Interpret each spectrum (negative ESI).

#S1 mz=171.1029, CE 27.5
- 50-100%: 171.1029 [C9H15O3- (precursor)]
- 5-20%: 127.1131 [C8H15O- loss of CO2]
- 0-5%: 58.0297; 59.0137 [C2H3O2-]; 83.0506 [C5H7O- loss of C4H8O2]; 99.0087 [C4H3O3- loss of C5H12]; 99.0817 [C6H11O- loss of C3H4O2]; 99.9260; 113.0610 [C6H9O2- loss of C3H6O]; 123.0816 [C8H11O- loss of CH4O2]; 125.0975 [C8H13O- loss of CH2O2]; 127.0770 [C7H11O2- loss of C2H4O]; 130.0871; 144.0459; 153.0924 [C9H13O2- loss of H2O]
Annotation: The ion is C9H15O3-. Confidence 1.00.

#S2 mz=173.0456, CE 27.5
- 50-100%: 59.0138 [C2H3O2-]; 72.9932 [C2HO3-]; 111.0452 [C6H7O2- loss of CH2O3]; 129.0560 [C6H9O3- loss of CO2]; 155.0351 [C7H7O4- loss of H2O]
- 20-50%: 83.0503 [C5H7O- loss of C2H2O4]; 93.0347 [C6H5O- loss of CH4O4]; 99.0453 [C5H7O2- loss of C2H2O3]; 111.0089 [C5H3O3- loss of C2H6O2]
- 5-20%: 57.0344 [C3H5O-]; 73.0293 [C3H5O2-]; 85.0297 [C4H5O2- loss of C3H4O3]; 85.0660 [C5H9O- loss of C2O4]; 137.0243 [C7H5O3- loss of 2 H2O]; 156.0385; 173.0455 [C7H9O5- (precursor)]
Annotation: The ion is C7H9O5-. Confidence 1.00.

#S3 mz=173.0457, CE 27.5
- 50-100%: 59.0138 [C2H3O2-]; 72.9931 [C2HO3-]; 93.0346 [C6H5O- loss of CH4O4]; 111.0453 [C6H7O2- loss of CH2O3]; 129.0559 [C6H9O3- loss of CO2]; 155.0351 [C7H7O4- loss of H2O]
- 20-50%: 83.0504 [C5H7O- loss of C2H2O4]; 173.0458 [C7H9O5- (precursor)]
- 5-20%: 57.0344 [C3H5O-]; 67.0189 [C4H3O-]; 69.0347 [C4H5O-]; 71.0138 [C3H3O2-]; 73.0296 [C3H5O2-]; 85.0660 [C5H9O- loss of C2O4]; 99.0453 [C5H7O2- loss of C2H2O3]; 111.0092 [C5H3O3- loss of C2H6O2]; 131.0826; 137.0246 [C7H5O3- loss of 2 H2O]
- 0-5%: 85.0296 [C4H5O2- loss of C3H4O3]; 99.0089 [C4H3O3- loss of C3H6O2]
Annotation: The ion is C7H9O5-. Confidence 1.00.

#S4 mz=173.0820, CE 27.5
- 50-100%: 59.0139 [C2H3O2-]; 93.0347 [C6H5O- loss of C2H8O3]; 131.0716 [C6H11O3- loss of C2H2O]
- 20-50%: 85.0659 [C5H9O- loss of C3H4O3]
- 5-20%: 67.0189 [C4H3O-]; 73.0296 [C3H5O2-]; 83.0503 [C5H7O- loss of C3H6O3]; 99.0089 [C4H3O3- loss of C4H10O]; 111.0090 [C5H3O3- loss of C3H10O]; 111.0452 [C6H7O2- loss of C2H6O2]; 111.0817 [C7H11O- loss of CH2O3]; 113.0611 [C6H9O2- loss of C2H4O2]; 129.0923 [C7H13O2- loss of CO2]; 130.0666; 137.0245; 145.0659; 173.0832 [C8H13O4- (precursor)]
- 0-5%: 85.0296 [C4H5O2- loss of C4H8O2]; 99.0455 [C5H7O2- loss of C3H6O2]; 146.0609; 155.0354
Annotation: The ion is C8H13O4-. Confidence 0.91.

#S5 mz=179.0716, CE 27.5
- 50-100%: 95.0503 [C6H7O- loss of C4H4O2]; 133.0661 [C9H9O- loss of CH2O2]; 135.0818 [C9H11O- loss of CO2]; 179.0714 [C10H11O3- (precursor)]
- 20-50%: 59.0138 [C2H3O2-]; 107.0503 [C7H7O- loss of C3H4O2]; 117.0712 [C9H9- loss of CH2O3]; 149.0609 [C9H9O2- loss of CH2O]; 151.0768 [C9H11O2- loss of CO]; 161.0604 [C10H9O2- loss of H2O]
- 5-20%: 55.0188 [C3H3O-]; 65.0395 [C5H5-]; 67.0188 [C4H3O-]; 71.0137 [C3H3O2-]; 81.0346 [C5H5O- loss of C5H6O2]; 83.0139 [C4H3O2- loss of C6H8O]; 85.0295 [C4H5O2- loss of C6H6O]; 87.0086 [C3H3O3- loss of C7H8]; 93.0348 [C6H5O- loss of C4H6O2]; 123.0455 [C7H7O2- loss of C3H4O]; 135.0455 [C8H7O2- loss of C2H4O]; 136.0847; 161.0461
- 0-5%: 99.0087 [C4H3O3- loss of C6H8]; 119.0503 [C8H7O- loss of C2H4O2]
Annotation: The ion is C10H11O3-. Confidence 1.00.

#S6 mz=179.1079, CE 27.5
- 50-100%: 59.0139 [C2H3O2-]
- 20-50%: 179.1079 [C11H15O2- (precursor)]
- 5-20%: 107.0868 [C8H11- loss of C3H4O2]; 135.1181 [C10H15- loss of CO2]
- 0-5%: 161.0969 [C11H13O- loss of H2O]
Annotation: Likely formula C11H16O2 ([M-H]-, ion C11H15O2-). Confidence 0.99.

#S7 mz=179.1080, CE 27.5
- 50-100%: 59.0139 [C2H3O2-]
- 20-50%: 179.1080 [C11H15O2- (precursor)]
- 5-20%: 69.0544; 69.0586; 107.0868 [C8H11- loss of C3H4O2]; 135.0454 [C8H7O2- loss of C3H8]; 135.1185 [C10H15- loss of CO2]
- 0-5%: 87.0088
Annotation: Likely formula C11H16O2 ([M-H]-, ion C11H15O2-). Confidence 0.97.

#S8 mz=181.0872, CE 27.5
- 50-100%: 59.0138 [C2H3O2-]; 69.0346 [C4H5O-]; 137.0974 [C9H13O- loss of CO2]
- 20-50%: 83.0503 [C5H7O- loss of C5H6O2]; 181.0870 [C10H13O3- (precursor)]
- 5-20%: 71.0139 [C3H3O2-]; 89.0246 [C3H5O3- loss of C7H8]; 93.0348 [C6H5O- loss of C4H8O2]; 95.0502 [C6H7O- loss of C4H6O2]; 96.0458; 101.0245 [C4H5O3- loss of C6H8]; 107.0504 [C7H7O- loss of C3H6O2]; 108.0584; 109.0658 [C7H9O- loss of C3H4O2]; 119.0868 [C9H11- loss of CH2O3]; 121.0295 [C7H5O2- loss of C3H8O]; 123.0089; 135.0819 [C9H11O- loss of CH2O2]; 151.0037; 153.0918 [C9H13O2- loss of CO]; 163.0763 [C10H11O2- loss of H2O]; 166.0273
- 0-5%: 65.0032 [C4HO-]; 81.0345 [C5H5O-]; 91.0556 [C7H7- loss of C3H6O3]; 110.0378; 137.0240 [C7H5O3- loss of C3H8]
Annotation: The ion is C10H13O3-. Confidence 1.00.

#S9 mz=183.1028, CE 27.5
- 50-100%: 183.1028 [C10H15O3- (precursor)]
- 20-50%: 155.1079 [C9H15O2- loss of CO]
- 5-20%: 69.0647; 139.1131 [C9H15O- loss of CO2]; 167.9943
- 0-5%: 59.0138 [C2H3O2-]; 67.0187 [C4H3O-]; 69.0345 [C4H5O-]; 69.0607; 71.0137 [C3H3O2-]; 71.0500 [C4H7O-]; 83.0503 [C5H7O-]; 95.0140 [C5H3O2- loss of C5H12O]; 109.0660 [C7H9O- loss of C3H6O2]; 111.0088 [C5H3O3- loss of C5H12]; 111.0821 [C7H11O- loss of C3H4O2]; 112.0039; 121.0663 [C8H9O- loss of C2H6O2]; 123.0090; 124.0405; 127.0770 [C7H11O2- loss of C3H4O]; 137.0971 [C9H13O- loss of CH2O2]; 139.0034; 139.0765 [C8H11O2- loss of C2H4O]; 152.9838; 153.0069; 165.0924 [C10H13O2- loss of H2O]; 172.9962
Annotation: The ion is C10H15O3-. Confidence 1.00.

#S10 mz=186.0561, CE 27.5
- 50-100%: 142.0663 [C10H8N- loss of CO2]
- 0-5%: 143.0699
Annotation: Likely formula C11H9NO2 ([M-H]-, ion C11H8NO2-). Confidence 0.98.
Chance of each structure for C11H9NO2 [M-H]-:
  Indoleacrylic acid, O=C(O)C=Cc1c[nH]c2ccccc12 (41%)
  1-methyl-1,4-dihydrofuro[3,4-b]indol-3-one, CC1OC(=O)c2[nH]c3ccccc3c21 (4%)
  other (55%)

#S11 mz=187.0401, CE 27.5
- 50-100%: 159.0453 [C10H7O2- loss of CO]; 187.0401 [C11H7O3- (precursor)]
- 20-50%: 130.0425 [C9H6O-•]; 131.0505 [C9H7O- loss of C2O2]; 158.0374 [C10H6O2-•]
- 0-5%: 160.0488
Annotation: Likely formula C11H8O3 ([M-H]-, ion C11H7O3-). Confidence 0.99.

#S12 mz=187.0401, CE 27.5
- 50-100%: 159.0452 [C10H7O2- loss of CO]; 187.0401 [C11H7O3- (precursor)]
- 20-50%: 130.0425 [C9H6O-•]; 131.0505 [C9H7O- loss of C2O2]; 158.0375 [C10H6O2-•]
- 5-20%: 160.0489
- 0-5%: 129.0559
Annotation: Likely formula C11H8O3 ([M-H]-, ion C11H7O3-). Confidence 0.99.

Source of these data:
Organism listed for the study: Lygodium japonicum
Mass spectrometer: Q Exactive
Title: Reference metabolome of Lygodium japonicum, several tissues, redundant spectra removed
